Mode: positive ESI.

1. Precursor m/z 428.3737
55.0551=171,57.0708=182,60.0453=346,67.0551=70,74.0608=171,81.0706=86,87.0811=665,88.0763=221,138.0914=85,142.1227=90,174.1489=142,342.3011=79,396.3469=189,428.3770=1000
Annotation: Composition C25H50NO4+; not identified further. Estimated probability 0.99. Energy setting: 27.5.
Annotated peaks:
- 55.0551 C4H7+
- 57.0708 C4H9+
- 60.0453 C2H6NO+
- 67.0551 C5H7+
- 74.0608 C3H8NO+
- 81.0706 C6H9+
- 87.0811 C5H11O+
- 88.0763 C4H10NO+
- 138.0914 C8H12NO+
- 142.1227 C8H16NO+
- 174.1489 C9H20NO2+
- 342.3011 C20H40NO3+ (loss of C5H10O)
- 428.3770 C25H50NO4+ precursor

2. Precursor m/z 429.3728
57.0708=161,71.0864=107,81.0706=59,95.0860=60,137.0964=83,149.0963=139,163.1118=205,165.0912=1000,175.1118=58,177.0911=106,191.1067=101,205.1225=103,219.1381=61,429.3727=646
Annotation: Composition C29H49O2+; not identified further. Class: Prenol lipids. Estimated probability 0.99. Energy setting: 27.5.
Annotated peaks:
- 57.0708 C4H9+
- 71.0864 C5H11+
- 81.0706 C6H9+
- 95.0860 C7H11+
- 137.0964 C9H13O+
- 149.0963 C10H13O+
- 163.1118 C11H15O+
- 165.0912 C10H13O2+
- 175.1118 C12H15O+
- 177.0911 C11H13O2+
- 191.1067 C12H15O2+
- 205.1225 C13H17O2+
- 219.1381 C14H19O2+
- 429.3727 C29H49O2+ precursor
Candidates, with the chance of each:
- 0.12 Cc1c(C)c2c(c(C)c1O)C=CC(C)(CCCC(C)CCCC(C)CCCC(C)C)O2 as [M+H]+
- 0.09 Tocopherylquinone, CC1=C(C)C(=O)C(CCC(C)(O)CCCC(C)CCCC(C)CCCC(C)C)=C(C)C1=O as [M+H-H2O]+
- 0.04 Cc1c(C)c2c(c(C)c1O)CCC(C)(CCCC(C)CCCC(C)CCCC(C)(C)O)O2 as [M+H-H2O]+
- 0.03 13-hydroxy-alpha-tocopherol, Cc1c(C)c2c(c(C)c1O)CCC(C)(CCCC(C)CCCC(C)CCCC(C)CO)O2 as [M+H-H2O]+
- 0.72 none of these

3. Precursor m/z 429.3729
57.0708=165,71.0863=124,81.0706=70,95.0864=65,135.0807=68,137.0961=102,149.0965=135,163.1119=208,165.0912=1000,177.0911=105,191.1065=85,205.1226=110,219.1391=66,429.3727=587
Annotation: Composition C29H49O2+; not identified further. Estimated probability 0.99. Energy setting: 27.5.
Annotated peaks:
- 57.0708 C4H9+
- 71.0863 C5H11+
- 81.0706 C6H9+
- 95.0864 C7H11+
- 135.0807 C9H11O+
- 137.0961 C9H13O+
- 149.0965 C10H13O+
- 163.1119 C11H15O+
- 165.0912 C10H13O2+
- 177.0911 C11H13O2+
- 191.1065 C12H15O2+
- 205.1226 C13H17O2+
- 219.1391 C14H19O2+
- 429.3727 C29H49O2+ precursor
Candidates, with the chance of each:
- 0.12 Cc1c(C)c2c(c(C)c1O)C=CC(C)(CCCC(C)CCCC(C)CCCC(C)C)O2 as [M+H]+
- 0.09 Tocopherylquinone, CC1=C(C)C(=O)C(CCC(C)(O)CCCC(C)CCCC(C)CCCC(C)C)=C(C)C1=O as [M+H-H2O]+
- 0.04 Cc1c(C)c2c(c(C)c1O)CCC(C)(CCCC(C)CCCC(C)CCCC(C)(C)O)O2 as [M+H-H2O]+
- 0.03 13-hydroxy-alpha-tocopherol, Cc1c(C)c2c(c(C)c1O)CCC(C)(CCCC(C)CCCC(C)CCCC(C)CO)O2 as [M+H-H2O]+
- 0.72 none of these

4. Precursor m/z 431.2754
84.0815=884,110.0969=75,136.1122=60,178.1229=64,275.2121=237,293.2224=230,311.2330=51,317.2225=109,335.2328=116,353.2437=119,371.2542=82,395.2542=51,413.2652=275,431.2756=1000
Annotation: Ion C21H39N2O7+, likely [M+H]+ of C21H38N2O7; structure open. Estimated probability 0.96. Energy setting: 27.5.
Annotated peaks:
- 84.0815 C5H10N+
- 110.0969 C7H12N+
- 136.1122 C9H14N+
- 178.1229 C11H16NO+
- 293.2224 C17H29N2O2+
- 311.2330 C17H31N2O3+
- 317.2225 C19H29N2O2+
- 353.2437 C19H33N2O4+ (loss of C2H6O3)
- 371.2542 C19H35N2O5+ (loss of C2H4O2)
- 395.2542 C21H35N2O5+ (loss of 2 H2O)
- 413.2652 C21H37N2O6+ (loss of H2O)
- 431.2756 C21H39N2O7+ precursor

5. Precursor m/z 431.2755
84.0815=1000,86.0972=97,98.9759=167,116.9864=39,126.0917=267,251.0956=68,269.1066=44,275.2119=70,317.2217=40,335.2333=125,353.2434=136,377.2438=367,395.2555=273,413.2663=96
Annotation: Best ion formula, uncertain: C21H39N2O7+. Estimated probability 0.72. Energy setting: 27.5.
Annotated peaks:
- 84.0815 C5H10N+
- 86.0972 C5H12N+
- 126.0917 C7H12NO+
- 335.2333 C19H31N2O3+ (loss of C2H8O4)
- 377.2438 C21H33N2O4+ (loss of 3 H2O)
- 395.2555 C21H35N2O5+ (loss of 2 H2O)
- 413.2663 C21H37N2O6+ (loss of H2O)

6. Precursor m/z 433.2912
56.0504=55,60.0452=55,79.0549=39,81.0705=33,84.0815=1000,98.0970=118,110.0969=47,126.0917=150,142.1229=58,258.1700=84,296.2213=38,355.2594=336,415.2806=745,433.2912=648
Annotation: Best ion formula, uncertain: C21H41N2O7+. Estimated probability 0.60. Energy setting: 27.5.
Annotated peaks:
- 56.0504 C3H6N+
- 60.0452 C2H6NO+
- 84.0815 C5H10N+
- 98.0970 C6H12N+
- 110.0969 C7H12N+
- 126.0917 C7H12NO+
- 142.1229 C8H16NO+
- 258.1700 C13H24NO4+
- 355.2594 C19H35N2O4+ (loss of C2H6O3)
- 415.2806 C21H39N2O6+ (loss of H2O)
- 433.2912 C21H41N2O7+ precursor

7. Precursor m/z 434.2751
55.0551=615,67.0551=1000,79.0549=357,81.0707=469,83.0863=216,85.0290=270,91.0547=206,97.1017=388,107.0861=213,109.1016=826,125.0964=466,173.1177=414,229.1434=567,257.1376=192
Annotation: Ion C21H40NO8+, likely [M+NH4]+ of C21H36O8; structure open. Estimated probability 0.99. Energy setting: 27.5.
Annotated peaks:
- 55.0551 C4H7+
- 67.0551 C5H7+
- 79.0549 C6H7+
- 81.0707 C6H9+
- 83.0863 C6H11+
- 85.0290 C4H5O2+
- 91.0547 C7H7+
- 97.1017 C7H13+
- 107.0861 C8H11+
- 109.1016 C8H13+
- 125.0964 C8H13O+
- 173.1177 C9H17O3+
- 229.1434 C12H21O4+

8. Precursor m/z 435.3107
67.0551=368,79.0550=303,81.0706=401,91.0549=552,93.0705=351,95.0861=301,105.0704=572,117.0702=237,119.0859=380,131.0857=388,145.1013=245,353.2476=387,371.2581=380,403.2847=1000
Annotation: Composition C26H43O5+; not identified further. Estimated probability 0.93. Energy setting: 27.5.
Annotated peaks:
- 67.0551 C5H7+
- 79.0550 C6H7+
- 81.0706 C6H9+
- 91.0549 C7H7+
- 93.0705 C7H9+
- 95.0861 C7H11+
- 105.0704 C8H9+
- 117.0702 C9H9+
- 119.0859 C9H11+
- 131.0857 C10H11+
- 145.1013 C11H13+
- 353.2476 C24H33O2+ (loss of C2H10O3)
- 371.2581 C24H35O3+ (loss of C2H8O2)
- 403.2847 C25H39O4+ (loss of CH4O)

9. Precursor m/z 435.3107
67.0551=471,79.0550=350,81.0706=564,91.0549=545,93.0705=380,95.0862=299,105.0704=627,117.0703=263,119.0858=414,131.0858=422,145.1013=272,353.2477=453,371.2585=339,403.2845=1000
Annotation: Best ion formula, uncertain: C26H43O5+. Estimated probability 0.78. Energy setting: 27.5.
Annotated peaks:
- 67.0551 C5H7+
- 79.0550 C6H7+
- 81.0706 C6H9+
- 91.0549 C7H7+
- 93.0705 C7H9+
- 95.0862 C7H11+
- 105.0704 C8H9+
- 117.0703 C9H9+
- 119.0858 C9H11+
- 131.0858 C10H11+
- 145.1013 C11H13+
- 353.2477 C24H33O2+ (loss of C2H10O3)
- 371.2585 C24H35O3+ (loss of C2H8O2)
- 403.2845 C25H39O4+ (loss of CH4O)

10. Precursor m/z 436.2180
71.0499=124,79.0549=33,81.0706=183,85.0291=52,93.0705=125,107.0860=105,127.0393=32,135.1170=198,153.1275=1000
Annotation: Ion C19H34NO10+, likely [M+NH4]+ of C19H30O10; structure open. Estimated probability 1.00. Energy setting: 27.5.
Annotated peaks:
- 71.0499 C4H7O+
- 81.0706 C6H9+
- 85.0291 C4H5O2+
- 93.0705 C7H9+
- 107.0860 C8H11+
- 135.1170 C10H15+
- 153.1275 C10H17O+

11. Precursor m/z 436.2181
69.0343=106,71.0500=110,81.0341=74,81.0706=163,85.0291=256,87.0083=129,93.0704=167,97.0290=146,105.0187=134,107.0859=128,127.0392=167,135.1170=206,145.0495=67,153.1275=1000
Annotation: Ion C19H34NO10+, likely [M+NH4]+ of C19H30O10; structure open. Estimated probability 0.99. Energy setting: 27.5.
Annotated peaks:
- 69.0343 C4H5O+
- 71.0500 C4H7O+
- 81.0341 C5H5O+
- 81.0706 C6H9+
- 85.0291 C4H5O2+
- 87.0083 C3H3O3+
- 93.0704 C7H9+
- 97.0290 C5H5O2+
- 105.0187 C3H5O4+
- 107.0859 C8H11+
- 127.0392 C6H7O3+
- 135.1170 C10H15+
- 145.0495 C6H9O4+
- 153.1275 C10H17O+
Candidates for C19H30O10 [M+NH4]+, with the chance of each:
- 0.08 CC(C)C1=C(OC2OC(COC(=O)CC(=O)O)C(O)C(O)C2O)CC(C)(O)CC1
- 0.07 CC(C)C1=CC(OC2OC(COC(=O)CC(=O)O)C(O)C(O)C2O)C(C)(O)CC1
- 0.85 none of these

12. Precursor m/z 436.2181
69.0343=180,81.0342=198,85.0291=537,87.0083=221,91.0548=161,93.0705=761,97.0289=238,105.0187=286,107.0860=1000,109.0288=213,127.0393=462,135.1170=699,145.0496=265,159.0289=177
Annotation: Level 3: related to the [M+NH4]+ ion of 2-[(2E)-4-hydroxy-3,7-dimethylocta-2,6-dienoxy]-6-(hydroxymethyl)oxane-3,4,5-triol, CC(C)=CCC(O)C(C)=CCOC1OC(CO)C(O)C(O)C1O, with +C3H2O3 (+86.0004 Da). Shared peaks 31, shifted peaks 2. That gives C19H30O10 ([M+NH4]+). The scaffold is a hypothesis. Energy setting: 27.5.
Annotated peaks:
- 69.0343 C4H5O+
- 81.0342 C5H5O+
- 85.0291 C4H5O2+
- 91.0548 C7H7+
- 93.0705 C7H9+
- 97.0289 C5H5O2+
- 107.0860 C8H11+
- 109.0288 C6H5O2+
- 127.0393 C6H7O3+
- 135.1170 C10H15+
- 145.0496 C6H9O4+
- 159.0289 C6H7O5+

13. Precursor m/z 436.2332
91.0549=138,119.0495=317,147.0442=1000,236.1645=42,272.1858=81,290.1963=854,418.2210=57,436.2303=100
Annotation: Ion C23H34NO7+, likely [M+H]+ of C23H33NO7; structure open. Class: Cinnamic acids and derivatives. Estimated probability 0.93. Energy setting: 27.5.
Annotated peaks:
- 91.0549 C7H7+
- 119.0495 C8H7O+
- 147.0442 C9H7O2+
- 236.1645 C14H22NO2+
- 272.1858 C14H26NO4+
- 290.1963 C14H28NO5+
- 436.2303 C23H34NO7+ precursor

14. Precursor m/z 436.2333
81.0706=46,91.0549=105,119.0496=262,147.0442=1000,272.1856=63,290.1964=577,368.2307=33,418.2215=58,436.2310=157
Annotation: Ion C23H34NO7+, likely [M+H]+ of C23H33NO7; structure open. Estimated probability 0.93. Energy setting: 27.5.
Annotated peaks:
- 81.0706 C6H9+
- 91.0549 C7H7+
- 119.0496 C8H7O+
- 147.0442 C9H7O2+
- 272.1856 C14H26NO4+
- 290.1964 C14H28NO5+
- 436.2310 C23H34NO7+ precursor

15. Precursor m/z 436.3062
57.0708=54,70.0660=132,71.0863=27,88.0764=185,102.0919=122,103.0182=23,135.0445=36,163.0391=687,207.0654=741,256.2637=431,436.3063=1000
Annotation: Best ion formula, uncertain: C25H42NO5+. Estimated probability 0.80. Energy setting: 27.5.
Annotated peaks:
- 57.0708 C4H9+
- 70.0660 C4H8N+
- 88.0764 C4H10NO+
- 102.0919 C5H12NO+
- 135.0445 C8H7O2+
- 163.0391 C9H7O3+
- 207.0654 C11H11O4+
- 256.2637 C16H34NO+
- 436.3063 C25H42NO5+ precursor

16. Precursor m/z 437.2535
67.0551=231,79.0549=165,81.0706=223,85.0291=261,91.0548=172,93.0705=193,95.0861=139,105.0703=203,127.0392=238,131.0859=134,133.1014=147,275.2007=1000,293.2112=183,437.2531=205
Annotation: Composition C24H37O7+; not identified further. Estimated probability 0.93. Energy setting: 27.5.
Annotated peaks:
- 67.0551 C5H7+
- 79.0549 C6H7+
- 81.0706 C6H9+
- 85.0291 C4H5O2+
- 91.0548 C7H7+
- 93.0705 C7H9+
- 95.0861 C7H11+
- 105.0703 C8H9+
- 127.0392 C6H7O3+
- 131.0859 C10H11+
- 133.1014 C10H13+
- 275.2007 C18H27O2+
- 293.2112 C18H29O3+
- 437.2531 C24H37O7+ precursor

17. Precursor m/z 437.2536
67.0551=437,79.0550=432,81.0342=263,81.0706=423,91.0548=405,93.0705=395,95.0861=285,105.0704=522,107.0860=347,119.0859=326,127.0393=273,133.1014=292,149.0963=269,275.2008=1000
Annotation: Composition C24H37O7+; not identified further. Estimated probability 0.93. Energy setting: 27.5.
Annotated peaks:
- 67.0551 C5H7+
- 79.0550 C6H7+
- 81.0342 C5H5O+
- 81.0706 C6H9+
- 91.0548 C7H7+
- 93.0705 C7H9+
- 95.0861 C7H11+
- 105.0704 C8H9+
- 107.0860 C8H11+
- 119.0859 C9H11+
- 127.0393 C6H7O3+
- 133.1014 C10H13+
- 149.0963 C10H13O+
- 275.2008 C18H27O2+

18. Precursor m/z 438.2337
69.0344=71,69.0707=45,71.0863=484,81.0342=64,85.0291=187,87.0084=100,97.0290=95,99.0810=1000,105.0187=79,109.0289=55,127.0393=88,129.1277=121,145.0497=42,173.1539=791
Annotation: Ion C19H36NO10+, likely [M+NH4]+ of C19H32O10; structure open. Estimated probability 0.98. Energy setting: 27.5.
Annotated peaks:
- 69.0344 C4H5O+
- 69.0707 C5H9+
- 71.0863 C5H11+
- 81.0342 C5H5O+
- 85.0291 C4H5O2+
- 87.0084 C3H3O3+
- 97.0290 C5H5O2+
- 99.0810 C6H11O+
- 105.0187 C3H5O4+
- 109.0289 C6H5O2+
- 127.0393 C6H7O3+
- 129.1277 C8H17O+
- 145.0497 C6H9O4+
- 173.1539 C10H21O2+

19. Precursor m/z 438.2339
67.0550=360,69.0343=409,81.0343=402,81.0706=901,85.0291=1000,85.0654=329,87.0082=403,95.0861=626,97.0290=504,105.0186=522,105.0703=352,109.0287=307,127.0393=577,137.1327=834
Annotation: Composition C19H36NO10+; not identified further. Estimated probability 1.00. Energy setting: 27.5.
Annotated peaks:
- 67.0550 C5H7+
- 69.0343 C4H5O+
- 81.0343 C5H5O+
- 81.0706 C6H9+
- 85.0291 C4H5O2+
- 85.0654 C5H9O+
- 87.0082 C3H3O3+
- 95.0861 C7H11+
- 97.0290 C5H5O2+
- 105.0186 C3H5O4+
- 105.0703 C8H9+
- 109.0287 C6H5O2+
- 127.0393 C6H7O3+
- 137.1327 C10H17+

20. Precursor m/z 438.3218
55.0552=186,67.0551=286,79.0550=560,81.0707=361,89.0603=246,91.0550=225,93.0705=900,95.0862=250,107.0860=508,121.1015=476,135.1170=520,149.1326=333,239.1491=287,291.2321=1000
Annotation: Composition C25H44NO5+; not identified further. Estimated probability 1.00. Energy setting: 27.5.
Annotated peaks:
- 55.0552 C4H7+
- 67.0551 C5H7+
- 79.0550 C6H7+
- 81.0707 C6H9+
- 91.0550 C7H7+
- 93.0705 C7H9+
- 95.0862 C7H11+
- 107.0860 C8H11+
- 121.1015 C9H13+
- 135.1170 C10H15+
- 149.1326 C11H17+
- 291.2321 C19H31O2+

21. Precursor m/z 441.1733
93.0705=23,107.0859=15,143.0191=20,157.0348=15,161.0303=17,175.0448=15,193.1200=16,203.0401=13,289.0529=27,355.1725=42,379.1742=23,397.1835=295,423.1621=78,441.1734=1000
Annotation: Ion C19H30NaO10+, likely [M+Na]+ of C19H30O10; structure open. Estimated probability 0.94. Energy setting: 27.5.
Annotated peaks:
- 93.0705 C7H9+
- 107.0859 C8H11+
- 143.0191 C2H7O7+
- 157.0348 C3H9O7+
- 193.1200 C10H18NaO2+
- 203.0401 C4H11O9+
- 379.1742 C18H28NaO7+ (loss of CH2O3)
- 397.1835 C18H30NaO8+ (loss of CO2)
- 441.1734 C19H30NaO10+ precursor
Candidates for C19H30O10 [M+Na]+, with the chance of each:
- 0.12 CC(C)C1=CC(OC2OC(COC(=O)CC(=O)O)C(O)C(O)C2O)C(C)(O)CC1
- 0.08 C=CC(C)(O)CCC=C(C)COC1OC(COC(=O)CC(=O)O)C(O)C(O)C1O (in silico)
- 0.80 none of these

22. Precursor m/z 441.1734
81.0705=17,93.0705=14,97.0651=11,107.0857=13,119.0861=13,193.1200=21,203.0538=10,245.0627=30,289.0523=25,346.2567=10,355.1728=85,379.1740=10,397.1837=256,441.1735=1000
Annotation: Ion C19H30NaO10+, likely [M+Na]+ of C19H30O10; structure open. Estimated probability 0.93. Energy setting: 27.5.
Annotated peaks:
- 81.0705 C6H9+
- 93.0705 C7H9+
- 97.0651 C6H9O+
- 107.0857 C8H11+
- 119.0861 C9H11+
- 193.1200 C10H18NaO2+
- 355.1728 C16H28NaO7+ (loss of C3H2O3)
- 397.1837 C18H30NaO8+ (loss of CO2)
- 441.1735 C19H30NaO10+ precursor

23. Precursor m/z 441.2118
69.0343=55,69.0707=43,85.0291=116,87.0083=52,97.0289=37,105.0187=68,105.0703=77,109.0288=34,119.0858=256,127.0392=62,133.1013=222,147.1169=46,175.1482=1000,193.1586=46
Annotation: Composition C22H33O9+; not identified further. Estimated probability 0.97. Energy setting: 27.5.
Annotated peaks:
- 69.0343 C4H5O+
- 69.0707 C5H9+
- 85.0291 C4H5O2+
- 87.0083 C3H3O3+
- 105.0187 C3H5O4+
- 105.0703 C8H9+
- 119.0858 C9H11+
- 127.0392 C6H7O3+
- 133.1013 C10H13+
- 147.1169 C11H15+
- 175.1482 C13H19+
- 193.1586 C13H21O+

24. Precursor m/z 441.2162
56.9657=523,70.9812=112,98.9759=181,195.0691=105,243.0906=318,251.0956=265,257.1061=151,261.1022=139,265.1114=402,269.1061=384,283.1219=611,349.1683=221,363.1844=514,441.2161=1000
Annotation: Not annotated. Energy setting: 27.5.

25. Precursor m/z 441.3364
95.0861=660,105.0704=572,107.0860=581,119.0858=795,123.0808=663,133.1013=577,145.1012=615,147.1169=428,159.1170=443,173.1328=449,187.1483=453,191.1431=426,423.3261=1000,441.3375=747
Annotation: Ion C29H45O3+, likely [M+H]+ of C29H44O3; structure open. Estimated probability 0.70. Energy setting: 27.5.
Annotated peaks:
- 95.0861 C7H11+
- 105.0704 C8H9+
- 107.0860 C8H11+
- 119.0858 C9H11+
- 123.0808 C8H11O+
- 133.1013 C10H13+
- 145.1012 C11H13+
- 147.1169 C11H15+
- 159.1170 C12H15+
- 173.1328 C13H17+
- 187.1483 C14H19+
- 191.1431 C13H19O+
- 423.3261 C29H43O2+ (loss of H2O)
- 441.3375 C29H45O3+ precursor

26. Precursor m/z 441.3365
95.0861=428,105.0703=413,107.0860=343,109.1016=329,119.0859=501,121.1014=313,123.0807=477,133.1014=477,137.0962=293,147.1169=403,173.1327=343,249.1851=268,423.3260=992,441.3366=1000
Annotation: Composition C29H45O3+; not identified further. Estimated probability 1.00. Energy setting: 27.5.
Annotated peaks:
- 95.0861 C7H11+
- 105.0703 C8H9+
- 107.0860 C8H11+
- 109.1016 C8H13+
- 119.0859 C9H11+
- 121.1014 C9H13+
- 123.0807 C8H11O+
- 133.1014 C10H13+
- 137.0962 C9H13O+
- 147.1169 C11H15+
- 173.1327 C13H17+
- 249.1851 C16H25O2+
- 423.3260 C29H43O2+ (loss of H2O)
- 441.3366 C29H45O3+ precursor

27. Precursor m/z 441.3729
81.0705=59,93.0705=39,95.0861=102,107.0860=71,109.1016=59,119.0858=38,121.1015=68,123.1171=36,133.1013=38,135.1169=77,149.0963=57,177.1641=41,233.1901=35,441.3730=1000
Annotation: Ion C30H49O2+, likely [M+H]+ of C30H48O2; structure open. Class: Prenol lipids. Estimated probability 0.81. Energy setting: 27.5.
Annotated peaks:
- 81.0705 C6H9+
- 93.0705 C7H9+
- 95.0861 C7H11+
- 107.0860 C8H11+
- 109.1016 C8H13+
- 119.0858 C9H11+
- 121.1015 C9H13+
- 123.1171 C9H15+
- 133.1013 C10H13+
- 135.1169 C10H15+
- 149.0963 C10H13O+
- 177.1641 C13H21+
- 233.1901 C16H25O+
- 441.3730 C30H49O2+ precursor
Candidates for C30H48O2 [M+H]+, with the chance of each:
- 0.08 allobetulone, CC1(C)CCC23CCC4(C)C(CCC5C6(C)CCC(=O)C(C)(C)C6CCC54C)C2C1OC3
- 0.06 Canophyllal, CC1C(=O)CCC2C1(C)CCC1C2(C)CCC2(C)C3CC(C)(C)CCC3(C=O)CCC12C
- 0.86 none of these

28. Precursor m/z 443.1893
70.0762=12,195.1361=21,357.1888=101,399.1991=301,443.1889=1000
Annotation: Ion C19H32NaO10+, likely [M+Na]+ of C19H32O10; structure open. Estimated probability 0.97. Energy setting: 27.5.
Annotated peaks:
- 195.1361 C10H20NaO2+
- 357.1888 C16H30NaO7+ (loss of C3H2O3)
- 399.1991 C18H32NaO8+ (loss of CO2)
- 443.1889 C19H32NaO10+ precursor

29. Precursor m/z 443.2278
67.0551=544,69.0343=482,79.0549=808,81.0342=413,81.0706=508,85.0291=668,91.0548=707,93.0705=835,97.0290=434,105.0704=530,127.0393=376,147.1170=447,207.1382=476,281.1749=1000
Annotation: Composition C22H35O9+; not identified further. Estimated probability 0.98. Energy setting: 27.5.
Annotated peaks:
- 67.0551 C5H7+
- 69.0343 C4H5O+
- 79.0549 C6H7+
- 81.0342 C5H5O+
- 81.0706 C6H9+
- 85.0291 C4H5O2+
- 91.0548 C7H7+
- 93.0705 C7H9+
- 97.0290 C5H5O2+
- 105.0704 C8H9+
- 127.0393 C6H7O3+
- 147.1170 C11H15+
- 207.1382 C13H19O2+
- 281.1749 C16H25O4+

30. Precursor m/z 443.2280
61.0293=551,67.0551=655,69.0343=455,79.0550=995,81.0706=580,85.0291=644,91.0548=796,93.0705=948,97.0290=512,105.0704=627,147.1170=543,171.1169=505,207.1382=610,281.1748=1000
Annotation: Composition C22H35O9+; not identified further. Estimated probability 0.98. Energy setting: 27.5.
Annotated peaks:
- 61.0293 C2H5O2+
- 67.0551 C5H7+
- 69.0343 C4H5O+
- 79.0550 C6H7+
- 81.0706 C6H9+
- 85.0291 C4H5O2+
- 91.0548 C7H7+
- 93.0705 C7H9+
- 97.0290 C5H5O2+
- 105.0704 C8H9+
- 147.1170 C11H15+
- 171.1169 C13H15+
- 207.1382 C13H19O2+
- 281.1748 C16H25O4+

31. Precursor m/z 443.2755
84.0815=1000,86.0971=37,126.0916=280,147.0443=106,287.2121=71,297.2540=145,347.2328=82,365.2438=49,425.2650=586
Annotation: Ion C22H39N2O7+, likely [M+H]+ of C22H38N2O7; structure open. Estimated probability 0.85. Energy setting: 27.5.
Annotated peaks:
- 84.0815 C5H10N+
- 126.0916 C7H12NO+
- 147.0443 C9H7O2+
- 297.2540 C17H33N2O2+
- 365.2438 C20H33N2O4+ (loss of C2H6O3)
- 425.2650 C22H37N2O6+ (loss of H2O)

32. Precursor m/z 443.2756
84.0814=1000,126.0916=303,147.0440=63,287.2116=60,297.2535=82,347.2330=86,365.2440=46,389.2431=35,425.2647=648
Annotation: Ion C22H39N2O7+, likely [M+H]+ of C22H38N2O7; structure open. Estimated probability 0.85. Energy setting: 27.5.
Annotated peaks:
- 84.0814 C5H10N+
- 126.0916 C7H12NO+
- 147.0440 C9H7O2+
- 347.2330 C20H31N2O3+ (loss of C2H8O4)
- 365.2440 C20H33N2O4+ (loss of C2H6O3)
- 425.2647 C22H37N2O6+ (loss of H2O)

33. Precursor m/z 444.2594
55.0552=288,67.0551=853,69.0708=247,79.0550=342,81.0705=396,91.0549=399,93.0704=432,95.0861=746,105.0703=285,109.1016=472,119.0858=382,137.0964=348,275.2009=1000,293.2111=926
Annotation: Ion C22H38NO8+, likely [M+NH4]+ of C22H34O8; structure open. Estimated probability 0.92. Energy setting: 27.5.
Annotated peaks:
- 55.0552 C4H7+
- 67.0551 C5H7+
- 69.0708 C5H9+
- 79.0550 C6H7+
- 81.0705 C6H9+
- 91.0549 C7H7+
- 93.0704 C7H9+
- 95.0861 C7H11+
- 105.0703 C8H9+
- 109.1016 C8H13+
- 119.0858 C9H11+
- 137.0964 C9H13O+
- 275.2009 C18H27O2+
- 293.2111 C18H29O3+

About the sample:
Study organism: Broussonetia papyrifera
Instrument: Q Exactive
Title: Reference metabolome of Broussonetia papyrifera, several tissues, redundant spectra removed
